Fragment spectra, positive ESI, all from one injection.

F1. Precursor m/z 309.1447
110.060   8 C6H8NO+
114.055   7 C5H8NO2+
124.076   12 C7H10NO+
138.092   10 C8H12NO+
140.071   7 C7H10NO2+
154.086   7 C8H12NO2+
157.101   6 C12H13+
164.034   100 C8H6NO3+
203.106   8 C13H15O2+
231.113   18 C13H15N2O2+
246.113   16 C14H16NO3+
259.109   7 C14H15N2O3+
263.138   15 C14H19N2O3+
264.122   9 C14H18NO4+
273.120   9
274.108   8 C15H16NO4+
277.081   8
277.119   19 C14H17N2O4+
291.098   10
291.134   40 C15H19N2O4+
292.117   27
309.145   93 C15H21N2O5+ precursor
What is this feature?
The ion is C15H21N2O5+. It comes off at 205 s.

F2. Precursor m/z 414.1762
227.107   23 C15H15O2+
243.101   21
255.102   20 C16H15O3+
269.118   20 C17H17O3+
273.113   24 C16H17O4+
287.092   20 C16H15O5+
287.128   33 C17H19O4+
297.113   25 C18H17O4+
315.086   22 C17H15O6+
315.123   56 C18H19O5+
333.097   44 C17H17O7+
333.134   66 C18H21O6+
343.118   45 C19H19O6+
351.108   38 C17H19O8+
351.145   30
361.091   35
361.129   87 C19H21O7+
379.102   63
379.140   100 C19H23O8+
397.113   34
397.151   51 C19H25O9+
414.178   25 C19H28NO9+ precursor
Identity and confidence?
C19H28NO9+; most likely C19H24O9 as [M+NH4]+. No structure assigned. It comes off at 206 s.

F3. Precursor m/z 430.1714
243.102   22
257.117   21 C16H17O3+
271.097   20 C16H15O4+
285.113   30 C17H17O4+
289.108   23 C16H17O5+
303.123   38 C17H19O5+
313.107   32 C18H17O5+
331.118   58 C18H19O6+
331.155   20
335.113   20 C17H19O7+
349.092   29 C17H17O8+
349.129   67 C18H21O7+
359.113   45 C19H19O7+
359.150   28
367.102   22 C17H19O9+
367.140   35 C18H23O8+
377.085   20
377.124   89 C19H21O8+
377.162   25
395.096   27
395.134   100 C19H23O9+
413.149   35
What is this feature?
C19H28NO10+; most likely C19H24O10 as [M+NH4]+. No structure assigned. It comes off at 207 s.

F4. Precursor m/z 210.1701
99.081   5 C6H11O+
115.075   3
117.055   2
117.091   100 C6H13O2+
135.102   2
150.091   2
164.106   2
166.050   3
175.133   11 C9H19O3+
192.065   3
192.101   5
192.137   2
193.144   40 C9H21O4+
Annotation?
C9H24NO4+; most likely C9H20O4 as [M+NH4]+. No structure assigned. Class: Organooxygen compounds. It comes off at 208 s.
Chance of each structure for C9H20O4 [M+NH4]+: 1-[2-(2-hydroxypropoxy)propoxy]propan-2-ol, CC(O)COCC(C)OCC(C)O 12% | 3-[3-(3-hydroxypropoxy)propoxy]propan-1-ol, OCCCOCCCOCCCO 8% | none of these 80%

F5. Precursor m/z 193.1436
81.070   4
91.054   3
99.081   8 C6H11O+
105.070   5 C8H9+
115.076   3
117.091   100 C6H13O2+
119.049   7
119.086   3
120.053   12
123.081   3
133.065   3
133.101   5
135.081   5
147.081   5
147.117   3
151.076   4
161.071   5
174.953   3
175.088   6
175.111   3
176.071   7
193.144   16 C9H21O4+ precursor
What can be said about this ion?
C9H21O4+; most likely C9H20O4 as [M+H]+. No structure assigned. Class: Organooxygen compounds. It comes off at 209 s.

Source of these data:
Source given for the study: environmental samples
Acquired on: Q Exactive
Study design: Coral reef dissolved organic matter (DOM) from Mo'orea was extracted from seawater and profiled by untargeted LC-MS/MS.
Method: Q Exactive LC-MS/MS, PPL extract
Setting: coral reef, Mo'orea
Material: seawater DOM (PPL extract)
Study: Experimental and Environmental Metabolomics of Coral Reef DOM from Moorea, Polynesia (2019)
